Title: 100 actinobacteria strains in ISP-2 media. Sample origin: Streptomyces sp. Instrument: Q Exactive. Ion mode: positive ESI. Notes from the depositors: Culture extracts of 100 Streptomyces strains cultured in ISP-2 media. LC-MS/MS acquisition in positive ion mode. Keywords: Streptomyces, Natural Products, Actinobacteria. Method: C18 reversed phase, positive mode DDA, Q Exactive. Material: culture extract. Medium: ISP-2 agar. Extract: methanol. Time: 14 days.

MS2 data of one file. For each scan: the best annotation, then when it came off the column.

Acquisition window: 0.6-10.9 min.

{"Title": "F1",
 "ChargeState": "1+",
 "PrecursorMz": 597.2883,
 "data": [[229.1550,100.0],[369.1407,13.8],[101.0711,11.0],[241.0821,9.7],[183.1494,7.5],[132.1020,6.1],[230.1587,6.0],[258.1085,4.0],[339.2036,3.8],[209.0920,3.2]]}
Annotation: Ion C26H41N6O10+, likely [M+H]+ of C26H40N6O10; structure open. Confidence 0.94. Elutes at 2.21 min.
Peaks: 369.1407 C15H21N4O7+ | 229.1550 C11H21N2O3+ | 183.1494 C10H19N2O+ | 132.1020 C6H14NO2+ | 101.0711 C4H9N2O+
Possible structures for C26H40N6O10 [M+H]+ (probability): CCC(C)C(NC(=O)C1CCCN1C(=O)C(CCC(N)=O)NC(=O)C(CCC(=O)O)NC(=O)C1CCC(=O)N1)C(=O)O (in silico) (0.11) | CC(C)CC(NC(=O)C1CCCN1C(=O)C(CCC(N)=O)NC(=O)C(CCC(=O)O)NC(=O)C1CCC(=O)N1)C(=O)O (in silico) (0.03) | something else (0.86)

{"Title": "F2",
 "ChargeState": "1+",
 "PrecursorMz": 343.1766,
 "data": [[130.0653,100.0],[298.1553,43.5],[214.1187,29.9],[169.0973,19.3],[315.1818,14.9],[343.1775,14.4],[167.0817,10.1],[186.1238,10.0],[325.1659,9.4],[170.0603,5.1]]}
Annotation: Ion C18H23N4O3+, likely [M+H]+ of C18H22N4O3; structure open. Confidence 0.73. Elutes at 2.52 min.
Peaks: 343.1775 C18H23N4O3+ (precursor) | 325.1659 C18H21N4O2+ (H2O lost) | 315.1818 C17H23N4O2+ (CO lost) | 298.1553 C17H20N3O2+ (CH3NO lost) | 214.1187 C9H16N3O3+ | 186.1238 C8H16N3O2+ | 170.0603 C11H8NO+ | 169.0973 C8H13N2O2+ | 167.0817 C8H11N2O2+ | 130.0653 C9H8N+

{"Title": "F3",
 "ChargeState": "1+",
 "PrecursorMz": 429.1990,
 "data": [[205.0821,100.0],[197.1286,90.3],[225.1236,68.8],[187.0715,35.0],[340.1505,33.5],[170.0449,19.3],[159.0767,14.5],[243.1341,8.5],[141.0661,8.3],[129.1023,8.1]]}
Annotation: Ion C18H29N4O8+, likely [M+H]+ of C18H28N4O8; structure open. Confidence 0.92. Elutes at 2.16 min.
Peaks: 340.1505 C15H22N3O6+ (C3H7NO2 lost) | 243.1341 C11H19N2O4+ | 225.1236 C11H17N2O3+ | 205.0821 C7H13N2O5+ | 197.1286 C10H17N2O2+ | 187.0715 C7H11N2O4+ | 170.0449 C7H8NO4+ | 159.0767 C6H11N2O3+ | 141.0661 C6H9N2O2+ | 129.1023 C6H13N2O+

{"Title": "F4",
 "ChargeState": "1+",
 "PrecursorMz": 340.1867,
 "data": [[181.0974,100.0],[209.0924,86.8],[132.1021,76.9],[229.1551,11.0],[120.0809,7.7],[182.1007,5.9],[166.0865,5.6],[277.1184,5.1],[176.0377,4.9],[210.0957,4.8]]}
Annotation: Ion C16H26N3O5+, likely [M+H]+ of C16H25N3O5; structure open. Confidence 0.92. Elutes at 2.32 min.
Peaks: 277.1184 C14H17N2O4+ (C2H9NO lost) | 229.1551 C11H21N2O3+ | 209.0924 C10H13N2O3+ | 181.0974 C9H13N2O2+ | 166.0865 C9H12NO2+ | 132.1021 C6H14NO2+ | 120.0809 C8H10N+
Possible structures for C16H25N3O5 [M+H]+ (probability): CCC(C)C(NC(=O)C1CCCN1C(=O)C1CCC(=O)N1)C(=O)O (in silico) (0.07) | CC(C)CC(NC(=O)C1CCCN1C(=O)C1CCC(=O)N1)C(=O)O (in silico) (0.04) | something else (0.89)

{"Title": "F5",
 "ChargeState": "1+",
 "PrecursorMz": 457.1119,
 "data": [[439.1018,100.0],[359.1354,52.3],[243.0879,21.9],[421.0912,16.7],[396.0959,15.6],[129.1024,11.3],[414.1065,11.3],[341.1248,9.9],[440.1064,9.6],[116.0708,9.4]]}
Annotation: [M+H]+ of C17H21N4O9P. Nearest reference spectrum flavin mononucleotide, Cc1cc2nc3c(O)nc(=O)nc-3n(CC(O)C(O)C(O)COP(=O)(O)O)c2cc1C; the fit is partial, so an isomer is as likely. Belongs to Nucleosides, nucleotides, and analogues / Flavin nucleotides. Elutes at 2.00 min.
Peaks: 439.1018 C17H20N4O8P+ (H2O lost) | 421.0912 C17H18N4O7P+ (2 H2O lost) | 396.0959 C16H19N3O7P+ (CH3NO2 lost) | 359.1354 C17H19N4O5+ (H3PO4 lost) | 243.0879 C12H11N4O2+

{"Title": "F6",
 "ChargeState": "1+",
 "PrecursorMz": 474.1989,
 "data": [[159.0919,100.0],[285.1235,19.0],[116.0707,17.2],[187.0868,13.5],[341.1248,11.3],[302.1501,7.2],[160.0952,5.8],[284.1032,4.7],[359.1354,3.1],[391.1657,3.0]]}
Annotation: Ion C22H28N5O7+, likely [M+H]+ of C22H27N5O7; structure open. Class: Carboxylic acids and derivatives. Confidence 1.00. Elutes at 2.63 min.
Peaks: 341.1248 C17H17N4O4+ | 302.1501 C16H20N3O3+ | 285.1235 C16H17N2O3+ | 284.1032 C15H14N3O3+ | 187.0868 C11H11N2O+ | 159.0919 C10H11N2+ | 116.0707 C5H10NO2+
Possible structures for C22H27N5O7 [M+H]+ (probability): NCC(=O)NC(CC(=O)O)C(=O)NC(Cc1c[nH]c2ccccc12)C(=O)N1CCCC1C(=O)O (in silico) (0.22) | something else (0.78)

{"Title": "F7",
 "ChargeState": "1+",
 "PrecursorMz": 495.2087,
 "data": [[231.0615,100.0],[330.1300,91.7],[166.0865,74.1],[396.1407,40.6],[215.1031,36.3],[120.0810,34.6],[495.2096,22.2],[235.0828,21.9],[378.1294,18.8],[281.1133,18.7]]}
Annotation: Ion C22H31N4O9+, likely [M+H]+ of C22H30N4O9; structure open. Confidence 0.99. Elutes at 1.93 min.
Peaks: 495.2096 C22H31N4O9+ (precursor) | 396.1407 C17H22N3O8+ (C5H9NO lost) | 378.1294 C17H20N3O7+ | 330.1300 C13H20N3O7+ | 281.1133 C13H17N2O5+ | 235.0828 C10H11N4O3+ | 231.0615 C8H11N2O6+ | 215.1031 C9H15N2O4+ | 166.0865 C9H12NO2+ | 120.0810 C8H10N+
Possible structures for C22H30N4O9 [M+H]+ (probability): CC(C)C(N)C(=O)NC(CC(=O)O)C(=O)NC(CC(=O)O)C(=O)NC(Cc1ccccc1)C(=O)O (in silico) (0.16) | something else (0.84)

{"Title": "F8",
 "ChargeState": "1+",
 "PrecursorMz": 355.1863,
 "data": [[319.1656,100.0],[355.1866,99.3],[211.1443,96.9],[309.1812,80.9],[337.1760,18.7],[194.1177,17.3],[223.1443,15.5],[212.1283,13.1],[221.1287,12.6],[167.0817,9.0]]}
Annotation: Ion C17H27N2O6+, likely [M+H]+ of C17H26N2O6; structure open. Confidence 0.82. Elutes at 2.40 min.
Peaks: 355.1866 C17H27N2O6+ (precursor) | 337.1760 C17H25N2O5+ (H2O lost) | 319.1656 C17H23N2O4+ (2 H2O lost) | 309.1812 C16H25N2O4+ (CH2O2 lost) | 223.1443 C12H19N2O2+ | 221.1287 C12H17N2O2+ | 212.1283 C11H18NO3+ | 211.1443 C11H19N2O2+ | 194.1177 C11H16NO2+ | 167.0817 C8H11N2O2+
Possible structures for C17H26N2O6 [M+H]+ (probability): CC(C)CC1C(=O)N2CCCC2C2(O)OC(C(=O)O)(C(C)C)C(=O)N12 (0.43) | CC(C)(CO)C(O)C(=O)NCCC(=O)NCCc1ccc(O)c(O)c1 (0.03) | something else (0.54)

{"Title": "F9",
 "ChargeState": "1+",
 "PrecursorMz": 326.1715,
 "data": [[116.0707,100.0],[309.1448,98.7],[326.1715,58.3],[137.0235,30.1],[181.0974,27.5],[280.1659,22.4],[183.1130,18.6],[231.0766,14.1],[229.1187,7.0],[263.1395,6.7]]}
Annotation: Ion C15H24N3O5+, likely [M+H]+ of C15H23N3O5; structure open. Confidence 0.73. Elutes at 2.92 min.
Peaks: 326.1715 C15H24N3O5+ (precursor) | 309.1448 C15H21N2O5+ (NH3 lost) | 280.1659 C14H22N3O3+ (CH2O2 lost) | 263.1395 C14H19N2O3+ (CH5NO2 lost) | 231.0766 C12H11N2O3+ (C3H13NO2 lost) | 229.1187 C10H17N2O4+ (C5H7NO lost) | 183.1130 C9H15N2O2+ | 181.0974 C9H13N2O2+ | 137.0235 C7H5O3+ | 116.0707 C5H10NO2+

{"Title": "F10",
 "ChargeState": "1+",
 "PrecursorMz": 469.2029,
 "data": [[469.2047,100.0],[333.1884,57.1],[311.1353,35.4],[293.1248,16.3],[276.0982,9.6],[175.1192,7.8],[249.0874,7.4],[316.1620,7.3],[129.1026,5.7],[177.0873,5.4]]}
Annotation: Ion C19H29N6O8+, likely [M+H]+ of C19H28N6O8; structure open. Class: Carboxylic acids and derivatives. Confidence 0.97. Elutes at 2.78 min.
Peaks: 469.2047 C19H29N6O8+ (precursor) | 333.1884 C12H25N6O5+ | 316.1620 C12H22N5O5+ | 311.1353 C13H19N4O5+ | 293.1248 C13H17N4O4+ | 276.0982 C13H14N3O4+ | 177.0873 C6H13N2O4+ | 175.1192 C6H15N4O2+ | 129.1026 C6H13N2O+
Possible structures for C19H28N6O8 [M+H]+ (probability): N=C(N)NCCCC(NC(=O)c1cccc(O)c1O)C(=O)NC(CCCN(O)C=O)C(=O)O (in silico) (0.16) | something else (0.84)

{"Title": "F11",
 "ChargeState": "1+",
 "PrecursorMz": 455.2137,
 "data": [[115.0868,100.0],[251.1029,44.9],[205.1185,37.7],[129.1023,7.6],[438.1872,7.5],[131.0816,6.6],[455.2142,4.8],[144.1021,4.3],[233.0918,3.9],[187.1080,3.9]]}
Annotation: Ion C20H31N4O8+, likely [M+H]+ of C20H30N4O8; structure open. Class: Carboxylic acids and derivatives. Confidence 0.95. Elutes at 2.11 min.
Peaks: 455.2142 C20H31N4O8+ (precursor) | 438.1872 C20H28N3O8+ (NH3 lost) | 251.1029 C12H15N2O4+ | 205.1185 C8H17N2O4+ | 144.1021 C7H14NO2+ | 131.0816 C5H11N2O2+ | 129.1023 C6H13N2O+ | 115.0868 C5H11N2O+
Possible structures for C20H30N4O8 [M+H]+ (probability): CC(=O)N(O)CCCCC(NC(=O)C(CCCN)NC(=O)c1cccc(O)c1O)C(=O)O (in silico) (0.19) | something else (0.81)

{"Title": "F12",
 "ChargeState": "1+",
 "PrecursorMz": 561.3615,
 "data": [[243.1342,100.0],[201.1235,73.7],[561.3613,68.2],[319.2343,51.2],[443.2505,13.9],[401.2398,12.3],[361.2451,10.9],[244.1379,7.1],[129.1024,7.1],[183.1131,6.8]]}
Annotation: deferoxamine, C25H48N6O8, [M+H]+, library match (level 2). SMILES CC(=O)N(O)CCCCCNC(=O)CCC(=O)N(O)CCCCCNC(=O)CCC(=O)N(O)CCCCCN Isomers are not excluded. Compound class: Organic acids and derivatives / Carboxylic acids and derivatives. Elutes at 2.27 min.
Peaks: 561.3613 C25H49N6O8+ (precursor) | 443.2505 C20H35N4O7+ | 401.2398 C18H33N4O6+ | 361.2451 C16H33N4O5+ | 319.2343 C14H31N4O4+ | 201.1235 C9H17N2O3+ | 183.1131 C9H15N2O2+

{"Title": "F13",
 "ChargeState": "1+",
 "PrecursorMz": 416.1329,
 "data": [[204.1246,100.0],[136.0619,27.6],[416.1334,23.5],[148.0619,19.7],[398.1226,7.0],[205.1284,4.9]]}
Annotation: Ion C15H23N5O7P+, likely [M+H]+ of C15H22N5O7P; structure open. Class: Purine nucleotides. Confidence 0.98. Elutes at 2.34 min.
Peaks: 416.1334 C15H23N5O7P+ (precursor) | 398.1226 C15H21N5O6P+ (H2O lost) | 204.1246 C10H14N5+ | 148.0619 C6H6N5+ | 136.0619 C5H6N5+
Possible structures for C15H22N5O7P [M+H]+ (probability): CC(C)=CCNc1ncnc2c1ncn2C1OC(CO)C(OP(=O)(O)O)C1O (in silico) (0.13) | CC(C)=CCNc1ncnc2c1ncn2C1OC(CO)C(O)C1OP(=O)(O)O (in silico) (0.03) | something else (0.84)

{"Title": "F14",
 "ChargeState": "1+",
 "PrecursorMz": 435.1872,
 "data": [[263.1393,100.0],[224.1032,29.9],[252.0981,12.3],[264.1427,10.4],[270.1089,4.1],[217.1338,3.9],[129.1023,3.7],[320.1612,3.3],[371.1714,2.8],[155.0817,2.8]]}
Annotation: Ion C20H27N4O7+, likely [M+H]+ of C20H26N4O7; structure open. Class: Polypeptides. Confidence 0.99. Elutes at 2.38 min.
Peaks: 270.1089 C11H16N3O5+ | 263.1393 C14H19N2O3+ | 252.0981 C11H14N3O4+ | 224.1032 C10H14N3O3+
Possible structures for C20H26N4O7 [M+H]+ (probability): NC(CC(=O)O)C(=O)NCC(=O)N1CCCC1C(=O)NC(Cc1ccccc1)C(=O)O (in silico) (0.20) | something else (0.80)

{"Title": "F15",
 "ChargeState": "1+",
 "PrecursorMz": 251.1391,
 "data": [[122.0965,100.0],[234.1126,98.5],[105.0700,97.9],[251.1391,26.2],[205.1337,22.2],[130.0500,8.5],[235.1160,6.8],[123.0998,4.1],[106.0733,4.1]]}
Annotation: Ion C13H19N2O3+, likely [M+H]+ of C13H18N2O3; structure open. Class: Carboxylic acids and derivatives. Confidence 0.98. Elutes at 1.96 min.
Peaks: 251.1391 C13H19N2O3+ (precursor) | 234.1126 C13H16NO3+ (NH3 lost) | 205.1337 C12H17N2O+ (CH2O2 lost) | 130.0500 C5H8NO3+ | 122.0965 C8H12N+ | 105.0700 C8H9+
Possible structures for C13H18N2O3 [M+H]+ (probability): 2-amino-5-oxo-5-(2-phenylethylamino)pentanoic acid, NC(CCC(=O)NCCc1ccccc1)C(=O)O (in silico) (0.23) | something else (0.77)

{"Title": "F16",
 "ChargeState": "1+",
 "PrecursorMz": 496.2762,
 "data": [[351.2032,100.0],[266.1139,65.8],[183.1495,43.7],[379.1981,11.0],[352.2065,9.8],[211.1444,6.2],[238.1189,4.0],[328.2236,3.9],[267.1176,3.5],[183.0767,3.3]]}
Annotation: Ion C23H38N5O7+, likely [M+H]+ of C23H37N5O7; structure open. Class: Polypeptides. Confidence 0.99. Elutes at 2.84 min.
Peaks: 379.1981 C18H27N4O5+ | 351.2032 C17H27N4O4+ | 266.1139 C12H16N3O4+ | 238.1189 C11H16N3O3+ | 211.1444 C11H19N2O2+ | 183.1495 C10H19N2O+
Possible structures for C23H37N5O7 [M+H]+ (probability): CCC(C)C(NC(=O)C1CCCN1C(=O)CNC(=O)C1CCC(=O)N1)C(=O)NC(C(=O)O)C(C)C (in silico) (0.15) | CC(C)CC(NC(=O)C1CCCN1C(=O)CNC(=O)C1CCC(=O)N1)C(=O)NC(C(=O)O)C(C)C (in silico) (0.04) | something else (0.81)

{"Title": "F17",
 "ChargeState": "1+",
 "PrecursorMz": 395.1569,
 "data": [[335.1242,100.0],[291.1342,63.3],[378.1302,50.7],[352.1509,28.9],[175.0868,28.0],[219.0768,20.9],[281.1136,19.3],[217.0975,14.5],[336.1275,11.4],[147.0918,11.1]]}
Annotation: Ion C17H23N4O7+, likely [M+H]+ of C17H22N4O7; structure open. Confidence 0.92. Elutes at 2.73 min.
Peaks: 378.1302 C17H20N3O7+ (NH3 lost) | 352.1509 C16H22N3O6+ (HNCO lost) | 335.1242 C16H19N2O6+ (CH4N2O lost) | 291.1342 C15H19N2O4+ | 281.1136 C13H17N2O5+ | 219.0768 C11H11N2O3+ | 217.0975 C12H13N2O2+ | 175.0868 C10H11N2O+ | 147.0918 C9H11N2+
Possible structures for C17H22N4O7 [M+H]+ (probability): Cc1cc2nc(C(=O)NC(N)=O)c(=O)n(CC(O)C(O)C(O)CO)c2cc1C (in silico) (0.11) | something else (0.89)

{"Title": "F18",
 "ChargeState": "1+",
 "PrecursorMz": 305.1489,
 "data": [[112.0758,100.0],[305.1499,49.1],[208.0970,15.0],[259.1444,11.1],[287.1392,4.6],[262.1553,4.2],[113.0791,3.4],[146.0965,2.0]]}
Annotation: Ion C16H21N2O4+, likely [M+H]+ of C16H20N2O4; structure open. Class: Carboxylic acids and derivatives. Confidence 0.97. Elutes at 2.04 min.
Peaks: 305.1499 C16H21N2O4+ (precursor) | 287.1392 C16H19N2O3+ (H2O lost) | 259.1444 C15H19N2O2+ (CH2O2 lost) | 208.0970 C11H14NO3+ (C5H7NO lost) | 112.0758 C6H10NO+
Possible structures for C16H20N2O4 [M+H]+ (probability): CC(=O)N1CCCC1C(=O)NC(Cc1ccccc1)C(=O)O (0.23) | CC(=O)NC(Cc1ccccc1)C(=O)N1CCCC1C(=O)O (0.04) | something else (0.73)

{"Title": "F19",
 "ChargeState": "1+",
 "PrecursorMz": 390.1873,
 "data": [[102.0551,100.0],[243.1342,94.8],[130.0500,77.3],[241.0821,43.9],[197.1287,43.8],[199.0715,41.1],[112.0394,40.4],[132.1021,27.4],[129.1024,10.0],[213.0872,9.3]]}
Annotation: Ion C16H28N3O8+, likely [M+H]+ of C16H27N3O8; structure open. Confidence 0.98. Elutes at 2.08 min.
Peaks: 243.1342 C11H19N2O4+ | 241.0821 C10H13N2O5+ | 213.0872 C9H13N2O4+ | 199.0715 C8H11N2O4+ | 197.1287 C10H17N2O2+ | 132.1021 C6H14NO2+ | 130.0500 C5H8NO3+ | 129.1024 C6H13N2O+ | 112.0394 C5H6NO2+ | 102.0551 C4H8NO2+

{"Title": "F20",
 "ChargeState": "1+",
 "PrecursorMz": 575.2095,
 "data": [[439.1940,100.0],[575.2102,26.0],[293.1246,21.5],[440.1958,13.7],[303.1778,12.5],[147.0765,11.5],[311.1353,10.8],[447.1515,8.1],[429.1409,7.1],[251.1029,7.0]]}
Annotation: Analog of Mirubactin (N=C(N)NCCCC(NC(=O)c1cccc(O)c1O)C(=O)NC(CCCN(C=O)OC(=O)c1cccc(O)c1O)C(=O)O); mass difference -30.0106, -CH2O. Ion C25H31N6O10+, neutral C25H30N6O10. The scaffold is a hypothesis. Elutes at 2.71 min.
Peaks: 575.2102 C25H31N6O10+ (precursor) | 447.1515 C20H23N4O8+ | 429.1409 C20H21N4O7+ | 303.1778 C11H23N6O4+ | 147.0765 C5H11N2O3+

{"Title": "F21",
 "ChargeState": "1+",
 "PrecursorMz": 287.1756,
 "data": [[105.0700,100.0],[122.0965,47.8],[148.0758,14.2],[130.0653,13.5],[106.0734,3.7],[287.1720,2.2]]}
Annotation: Composition C17H23N2O2+; not identified further. Confidence 0.99. Elutes at 1.99 min.
Peaks: 287.1720 C17H23N2O2+ (precursor) | 148.0758 C9H10NO+ | 130.0653 C9H8N+ | 122.0965 C8H12N+ | 105.0700 C8H9+

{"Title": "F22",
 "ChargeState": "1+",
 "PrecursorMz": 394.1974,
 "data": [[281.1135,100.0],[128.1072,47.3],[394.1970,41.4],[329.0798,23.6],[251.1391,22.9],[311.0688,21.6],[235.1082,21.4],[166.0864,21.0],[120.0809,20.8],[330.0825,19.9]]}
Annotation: Ion C19H28N3O6+, likely [M+H]+ of C19H27N3O6; structure open. Confidence 0.93. Elutes at 2.43 min.
Peaks: 394.1970 C19H28N3O6+ (precursor) | 281.1135 C13H17N2O5+ | 251.1391 C13H19N2O3+ | 235.1082 C12H15N2O3+ | 166.0864 C9H12NO2+ | 128.1072 C7H14NO+ | 120.0809 C8H10N+

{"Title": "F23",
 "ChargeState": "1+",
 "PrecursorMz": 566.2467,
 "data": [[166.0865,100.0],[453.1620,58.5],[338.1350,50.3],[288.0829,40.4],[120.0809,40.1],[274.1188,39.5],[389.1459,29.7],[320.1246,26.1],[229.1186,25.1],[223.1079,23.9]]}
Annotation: Ion C25H36N5O10+, likely [M+H]+ of C25H35N5O10; structure open. Class: Polypeptides. Confidence 0.99. Elutes at 2.24 min.
Peaks: 453.1620 C19H25N4O9+ | 338.1350 C15H20N3O6+ | 320.1246 C15H18N3O5+ | 288.0829 C10H14N3O7+ | 274.1188 C14H16N3O3+ | 229.1186 C10H17N2O4+ | 223.1079 C11H15N2O3+ | 166.0865 C9H12NO2+ | 120.0809 C8H10N+

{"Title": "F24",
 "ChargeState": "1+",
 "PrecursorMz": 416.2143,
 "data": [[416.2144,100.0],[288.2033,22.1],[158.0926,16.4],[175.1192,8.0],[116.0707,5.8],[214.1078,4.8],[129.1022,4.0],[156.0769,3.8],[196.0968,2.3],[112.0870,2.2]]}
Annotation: Ion C17H30N5O7+, likely [M+H]+ of C17H29N5O7; structure open. Confidence 0.92. Elutes at 2.04 min.
Peaks: 416.2144 C17H30N5O7+ (precursor) | 288.2033 C12H26N5O3+ | 196.0968 C10H14NO3+ | 175.1192 C6H15N4O2+ | 158.0926 C6H12N3O2+ | 156.0769 C6H10N3O2+ | 129.1022 C6H13N2O+ | 116.0707 C5H10NO2+ | 112.0870 C5H10N3+

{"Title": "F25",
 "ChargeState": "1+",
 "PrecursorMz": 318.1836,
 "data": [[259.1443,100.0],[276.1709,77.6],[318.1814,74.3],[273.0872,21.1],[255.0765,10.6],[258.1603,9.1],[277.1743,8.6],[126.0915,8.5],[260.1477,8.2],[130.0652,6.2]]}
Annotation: Ion C17H24N3O3+, likely [M+H]+ of C17H23N3O3; structure open. Class: Carboxylic acids and derivatives. Confidence 0.97. Elutes at 2.39 min.
Peaks: 318.1814 C17H24N3O3+ (precursor) | 276.1709 C15H22N3O2+ (C2H2O lost) | 259.1443 C15H19N2O2+ (C2H5NO lost) | 258.1603 C15H20N3O+ (C2H4O2 lost) | 130.0652 C9H8N+ | 126.0915 C7H12NO+
Possible structures for C17H23N3O3 [M+H]+ (probability): CC(=O)NCCCCC1NC(=O)C(Cc2ccccc2)NC1=O (in silico) (0.17) | something else (0.83)

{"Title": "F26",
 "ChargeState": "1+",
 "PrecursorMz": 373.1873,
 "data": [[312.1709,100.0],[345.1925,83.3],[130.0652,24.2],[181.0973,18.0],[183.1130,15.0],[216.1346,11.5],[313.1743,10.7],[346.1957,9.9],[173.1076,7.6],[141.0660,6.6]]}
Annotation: Ion C19H25N4O4+, likely [M+H]+ of C19H24N4O4; structure open. Class: Carboxylic acids and derivatives. Confidence 0.94. Elutes at 2.83 min.
Peaks: 345.1925 C18H25N4O3+ (CO lost) | 312.1709 C18H22N3O2+ (CH3NO2 lost) | 216.1346 C9H18N3O3+ | 183.1130 C9H15N2O2+ | 181.0973 C9H13N2O2+ | 173.1076 C11H13N2+ | 141.0660 C6H9N2O2+ | 130.0652 C9H8N+

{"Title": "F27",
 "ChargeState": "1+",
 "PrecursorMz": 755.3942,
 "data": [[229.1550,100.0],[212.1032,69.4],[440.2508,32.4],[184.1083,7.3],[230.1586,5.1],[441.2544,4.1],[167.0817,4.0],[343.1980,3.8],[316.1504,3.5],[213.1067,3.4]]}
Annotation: Ion C33H55N8O12+, likely [M+H]+ of C33H54N8O12; structure open. Confidence 0.94. Elutes at 2.91 min.
Peaks: 229.1550 C11H21N2O3+ | 212.1032 C9H14N3O3+ | 184.1083 C8H14N3O2+

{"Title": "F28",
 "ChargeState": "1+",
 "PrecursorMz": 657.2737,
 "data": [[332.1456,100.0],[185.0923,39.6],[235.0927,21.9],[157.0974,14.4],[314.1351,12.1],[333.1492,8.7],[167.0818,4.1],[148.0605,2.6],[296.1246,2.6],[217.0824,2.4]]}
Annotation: Composition C27H41N6O13+; not identified further. Class: Peptidomimetics. Confidence 0.96. Elutes at 1.89 min.
Peaks: 332.1456 C13H22N3O7+ | 314.1351 C13H20N3O6+ | 185.0923 C8H13N2O3+ | 167.0818 C8H11N2O2+ | 157.0974 C7H13N2O2+

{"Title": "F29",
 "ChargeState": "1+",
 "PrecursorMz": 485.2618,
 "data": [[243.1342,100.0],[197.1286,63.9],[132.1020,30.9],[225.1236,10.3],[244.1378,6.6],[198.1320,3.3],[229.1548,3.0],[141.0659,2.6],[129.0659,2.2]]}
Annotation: Composition C22H37N4O8+; not identified further. Confidence 0.98. Elutes at 2.14 min.
Peaks: 243.1342 C11H19N2O4+ | 225.1236 C11H17N2O3+ | 197.1286 C10H17N2O2+ | 132.1020 C6H14NO2+

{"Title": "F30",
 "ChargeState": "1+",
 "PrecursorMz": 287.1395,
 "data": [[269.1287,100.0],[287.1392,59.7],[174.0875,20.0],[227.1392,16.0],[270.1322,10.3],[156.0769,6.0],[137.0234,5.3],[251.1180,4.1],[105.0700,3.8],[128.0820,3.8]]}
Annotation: Tentative composition C16H19N2O3+. Confidence 0.69. Elutes at 2.17 min.
Peaks: 287.1392 C16H19N2O3+ (precursor) | 269.1287 C16H17N2O2+ (H2O lost) | 251.1180 C16H15N2O+ (2 H2O lost) | 137.0234 C7H5O3+
Possible structures for C16H18N2O3 [M+H]+ (probability): OCC(O)C(O)CCc1nccc2c1[nH]c1ccccc12 (in silico) (0.12) | Epiisopiloturine, Cn1cnc(CC2COC(=O)C2C(O)c2ccccc2)c1 (0.05) | Pilosine, Cn1cncc1CC1COC(=O)C1C(O)c1ccccc1 (0.04) | something else (0.79)

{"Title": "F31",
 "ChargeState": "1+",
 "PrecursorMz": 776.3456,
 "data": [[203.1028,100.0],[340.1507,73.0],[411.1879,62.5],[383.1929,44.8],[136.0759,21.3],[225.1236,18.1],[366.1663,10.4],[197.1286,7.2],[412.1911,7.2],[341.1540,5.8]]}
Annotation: Ion C35H50N7O13+, likely [M+H]+ of C35H49N7O13; structure open. Class: Polypeptides. Confidence 0.96. Elutes at 2.84 min.
Peaks: 225.1236 C11H17N2O3+ | 203.1028 C8H15N2O4+ | 197.1286 C10H17N2O2+ | 136.0759 C8H10NO+
Possible structures for C35H49N7O13 [M+H]+ (probability): CC(C)CC(NC(=O)C1CCC(=O)N1)C(=O)NC(CC(=O)O)C(=O)NC(C)C(=O)NC(Cc1ccc(O)cc1)C(=O)N1CCCC1C(=O)NC(CO)C(=O)O (in silico) (0.10) | something else (0.90)

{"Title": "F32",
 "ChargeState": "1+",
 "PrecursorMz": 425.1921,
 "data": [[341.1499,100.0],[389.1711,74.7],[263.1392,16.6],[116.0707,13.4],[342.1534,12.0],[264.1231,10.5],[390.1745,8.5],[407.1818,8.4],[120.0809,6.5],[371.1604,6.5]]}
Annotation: Ion C20H29N2O8+, likely [M+H]+ of C20H28N2O8; structure open. Class: Carboxylic acids and derivatives. Confidence 0.97. Elutes at 2.20 min.
Peaks: 407.1818 C20H27N2O7+ (H2O lost) | 389.1711 C20H25N2O6+ (2 H2O lost) | 371.1604 C20H23N2O5+ (3 H2O lost) | 341.1499 C19H21N2O4+ (CH8O4 lost) | 264.1231 C14H18NO4+ | 263.1392 C14H19N2O3+ | 120.0809 C8H10N+ | 116.0707 C5H10NO2+
Possible structures for C20H28N2O8 [M+H]+ (probability): O=C(CNC(Cc1ccccc1)C(=O)N1CCCC1C(=O)O)C(O)C(O)C(O)CO (in silico) (0.16) | O=C(O)C1CCCN1C(=O)C(Cc1ccccc1)NCC1(O)OC(CO)C(O)C1O (in silico) (0.03) | something else (0.81)

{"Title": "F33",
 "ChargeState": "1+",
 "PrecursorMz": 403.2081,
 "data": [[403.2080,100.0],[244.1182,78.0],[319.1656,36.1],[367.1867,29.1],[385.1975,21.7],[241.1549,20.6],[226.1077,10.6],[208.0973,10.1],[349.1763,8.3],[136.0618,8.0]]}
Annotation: Ion C18H31N2O8+, likely [M+H]+ of C18H30N2O8; structure open. Class: Carboxylic acids and derivatives. Confidence 0.92. Elutes at 2.20 min.
Peaks: 403.2080 C18H31N2O8+ (precursor) | 385.1975 C18H29N2O7+ (H2O lost) | 367.1867 C18H27N2O6+ (2 H2O lost) | 349.1763 C18H25N2O5+ (3 H2O lost) | 319.1656 C17H23N2O4+ (CH8O4 lost) | 244.1182 C11H18NO5+ | 241.1549 C12H21N2O3+ | 226.1077 C11H16NO4+ | 208.0973 C11H14NO3+
